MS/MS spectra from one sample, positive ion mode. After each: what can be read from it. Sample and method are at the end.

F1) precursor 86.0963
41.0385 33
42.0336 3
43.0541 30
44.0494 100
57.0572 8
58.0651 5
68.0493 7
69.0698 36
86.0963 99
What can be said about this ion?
The ion is C5H12N+. May be an in-source fragment. Eluted at 566 s. Collision energy 50.

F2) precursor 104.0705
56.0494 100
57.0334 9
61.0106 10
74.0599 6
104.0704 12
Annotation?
The ion is C4H10NO2+. Eluted at 567 s. Collision energy 50.

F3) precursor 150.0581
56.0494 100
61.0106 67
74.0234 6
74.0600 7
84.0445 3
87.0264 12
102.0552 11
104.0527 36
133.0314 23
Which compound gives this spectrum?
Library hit: Methionine; C5H11NO2S; [M+H]+; CSCCC(N)C(=O)O. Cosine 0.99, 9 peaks. Eluted at 569 s. Collision energy 50.

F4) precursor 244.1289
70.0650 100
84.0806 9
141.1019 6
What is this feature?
The ion is C10H18N3O4+. Eluted at 569 s. Collision energy 50.

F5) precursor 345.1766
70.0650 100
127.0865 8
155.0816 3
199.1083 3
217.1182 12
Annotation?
Likely formula C14H24N4O6 ([M+H]+, ion C14H25N4O6+). Class: Polypeptides. Eluted at 568 s. Collision energy 50.
Structure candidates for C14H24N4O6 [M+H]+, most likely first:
- 0.09 CC(N)C(=O)NCC(=O)N1CCCC1C(=O)NC(C(=O)O)C(C)O (in silico)
- 0.04 CC(NC(=O)CN)C(=O)N1CCCC1C(=O)NC(C(=O)O)C(C)O (in silico)
- 0.87 none of these

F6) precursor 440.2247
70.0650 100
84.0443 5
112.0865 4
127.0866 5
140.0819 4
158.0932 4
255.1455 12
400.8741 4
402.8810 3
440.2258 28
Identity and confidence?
Fragments: 255.1455 C11H19N4O3+, 127.0866 C6H11N2O+, 70.0650 C4H8N+. Likely formula C18H29N7O6 ([M+H]+, ion C18H30N7O6+). Eluted at 569 s. Collision energy 50.
Structure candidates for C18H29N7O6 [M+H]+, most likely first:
- 0.16 N=C(N)NCCCC(NC(=O)C1CCCN1C(=O)CNC(=O)C1CCC(=O)N1)C(=O)O (in silico)
- 0.84 none of these

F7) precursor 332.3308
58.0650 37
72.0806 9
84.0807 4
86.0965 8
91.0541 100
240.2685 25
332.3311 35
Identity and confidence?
The ion is C23H42N+. Eluted at 567 s. Collision energy 50.

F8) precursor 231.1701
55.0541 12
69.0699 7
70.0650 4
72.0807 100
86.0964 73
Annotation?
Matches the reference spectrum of ValylIsoleucine. Formula C11H22N2O3, ion [M+H]+, structure CCC(C)C(NC(=O)C(N)C(C)C)C(=O)O. Isomers are not excluded. Eluted at 569 s. Collision energy 50.

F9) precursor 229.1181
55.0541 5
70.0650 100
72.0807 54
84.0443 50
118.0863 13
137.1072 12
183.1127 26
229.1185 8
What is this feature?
Peaks explained: 183.1127 C9H15N2O2+, 84.0443 C4H6NO+, 72.0807 C4H10N+, 70.0650 C4H8N+. Tentative: Pyroglutamylvaline (C10H16N2O4, [M+H]+), CC(C)C(NC(=O)C1CCC(=O)N1)C(=O)O, or a close isomer. Eluted at 568 s. Collision energy 50.

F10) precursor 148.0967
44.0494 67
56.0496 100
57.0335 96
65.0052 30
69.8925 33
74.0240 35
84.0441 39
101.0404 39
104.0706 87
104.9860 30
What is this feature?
The ion is C6H14NO3+. Eluted at 566 s. Collision energy 50.

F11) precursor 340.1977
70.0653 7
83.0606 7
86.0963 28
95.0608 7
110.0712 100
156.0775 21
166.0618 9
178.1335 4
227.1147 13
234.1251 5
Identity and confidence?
Likely formula C15H25N5O4 ([M+H]+, ion C15H26N5O4+). Class: Polypeptides. Eluted at 569 s. Collision energy 50.
Structure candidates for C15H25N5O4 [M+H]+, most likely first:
- 0.46 CCC(C)C(N)C(=O)NC(Cc1cnc[nH]1)C(=O)NC(C)C(=O)O
- 0.04 CC(C)CC(N)C(=O)NC(Cc1cnc[nH]1)C(=O)NC(C)C(=O)O
- 0.50 none of these

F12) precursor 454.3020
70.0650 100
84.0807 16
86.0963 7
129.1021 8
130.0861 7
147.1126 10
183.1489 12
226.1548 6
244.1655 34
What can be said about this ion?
The ion is C22H40N5O5+. Eluted at 568 s. Collision energy 50.

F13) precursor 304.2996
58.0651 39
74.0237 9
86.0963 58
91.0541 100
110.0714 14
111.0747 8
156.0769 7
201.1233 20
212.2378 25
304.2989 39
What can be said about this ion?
Fragments: 212.2378 C14H30N+, 91.0541 C7H7+, 86.0963 C5H12N+, 58.0651 C3H8N+. Benzododecinium, CCCCCCCCCCCC[N+](C)(C)Cc1ccccc1 or a close isomer (C21H38N, [M]+). Eluted at 568 s. Collision energy 50.
Structure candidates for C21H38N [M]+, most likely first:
- 0.90 Benzododecinium, CCCCCCCCCCCC[N+](C)(C)Cc1ccccc1
- 0.10 none of these

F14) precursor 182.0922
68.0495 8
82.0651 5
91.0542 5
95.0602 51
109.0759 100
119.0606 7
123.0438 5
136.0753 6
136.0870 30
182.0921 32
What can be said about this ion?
Peaks explained: 136.0870 C7H10N3+, 119.0606 C7H7N2+, 109.0759 C6H9N2+, 95.0602 C5H7N2+, 91.0542 C7H7+, 68.0495 C4H6N+. Likely formula C8H11N3O2 ([M+H]+, ion C8H12N3O2+). Eluted at 567 s. Collision energy 50.
Structure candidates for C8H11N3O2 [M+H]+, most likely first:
- 0.20 CC1NC(C(=O)O)Cc2[nH]cnc21
- 0.10 CC1(C(=O)O)Cc2nc[nH]c2CN1
- 0.04 CC1(C(=O)O)NCCc2[nH]cnc21
- 0.03 Cn1cnc2c1CC(C(=O)O)NC2
- 0.63 none of these

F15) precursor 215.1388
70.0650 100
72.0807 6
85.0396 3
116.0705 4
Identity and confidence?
Main product ions: 116.0705 C5H10NO2+, 72.0807 C4H10N+, 70.0650 C4H8N+. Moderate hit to H-Pro-Val-OH, CC(C)C(NC(=O)C1CCCN1)C(=O)O; C10H18N2O3 as [M+H]+. The formula is firmer than the structure. Eluted at 567 s. Collision energy 50.

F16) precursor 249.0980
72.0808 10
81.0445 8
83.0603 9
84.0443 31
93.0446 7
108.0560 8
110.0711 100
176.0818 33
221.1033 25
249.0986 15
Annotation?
The ion is C11H13N4O3+. May be an in-source fragment. Eluted at 569 s. Collision energy 50.

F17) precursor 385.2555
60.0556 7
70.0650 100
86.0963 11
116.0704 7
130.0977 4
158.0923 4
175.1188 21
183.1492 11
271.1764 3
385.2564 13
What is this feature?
Main product ions: 183.1492 C10H19N2O+, 175.1188 C6H15N4O2+, 86.0963 C5H12N+, 70.0650 C4H8N+. Likely formula C17H32N6O4 ([M+H]+, ion C17H33N6O4+). Class: Polypeptides. Eluted at 568 s. Collision energy 50.
Structure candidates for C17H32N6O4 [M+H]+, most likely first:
- 0.34 prolylisoleucylarginine, CCC(C)C(NC(=O)C1CCCN1)C(=O)NC(CCCN=C(N)N)C(=O)O
- 0.05 Pro-Leu-Arg, CC(C)CC(NC(=O)C1CCCN1)C(=O)NC(CCCN=C(N)N)C(=O)O
- 0.61 none of these

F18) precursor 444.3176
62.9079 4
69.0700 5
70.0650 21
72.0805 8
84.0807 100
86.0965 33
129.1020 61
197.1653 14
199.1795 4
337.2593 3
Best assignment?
Fragment formulas: 197.1653 C11H21N2O+, 129.1020 C6H13N2O+, 86.0965 C5H12N+, 84.0807 C5H10N+, 72.0805 C4H10N+, 70.0650 C4H8N+. Likely formula C21H41N5O5 ([M+H]+, ion C21H42N5O5+). Eluted at 567 s. Collision energy 50.

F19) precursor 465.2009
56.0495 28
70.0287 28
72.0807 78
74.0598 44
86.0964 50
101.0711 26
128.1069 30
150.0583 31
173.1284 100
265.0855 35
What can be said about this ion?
Assigned ions: 173.1284 C8H17N2O2+, 86.0964 C5H12N+, 74.0598 C3H8NO+, 72.0807 C4H10N+. Likely formula C18H32N4O8S ([M+H]+, ion C18H33N4O8S+). Eluted at 569 s. Collision energy 50.
Structure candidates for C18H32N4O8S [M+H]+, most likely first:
- 0.06 CSCCC(NC(=O)C(CC(=O)O)NC(=O)C(NC(=O)C(N)C(C)O)C(C)C)C(=O)O (in silico)
- 0.05 CSCCC(NC(=O)CC(NC(=O)C(NC(=O)C(N)C(C)O)C(C)C)C(=O)O)C(=O)O (in silico)
- 0.89 none of these

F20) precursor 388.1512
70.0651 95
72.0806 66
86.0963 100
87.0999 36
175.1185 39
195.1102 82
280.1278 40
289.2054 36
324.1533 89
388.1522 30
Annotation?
Assigned ions: 324.1533 C13H23N3NaO5+, 195.1102 C8H16N2NaO2+, 86.0963 C5H12N+, 70.0651 C4H8N+. Likely formula C14H27N3O6S ([M+Na]+, ion C14H27N3NaO6S+). Eluted at 569 s. Collision energy 50.

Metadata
Instrument: Thermo Orbitrap Exploris 240
Run type: pooled QC
Sample: material: Bacterial cells
Dataset: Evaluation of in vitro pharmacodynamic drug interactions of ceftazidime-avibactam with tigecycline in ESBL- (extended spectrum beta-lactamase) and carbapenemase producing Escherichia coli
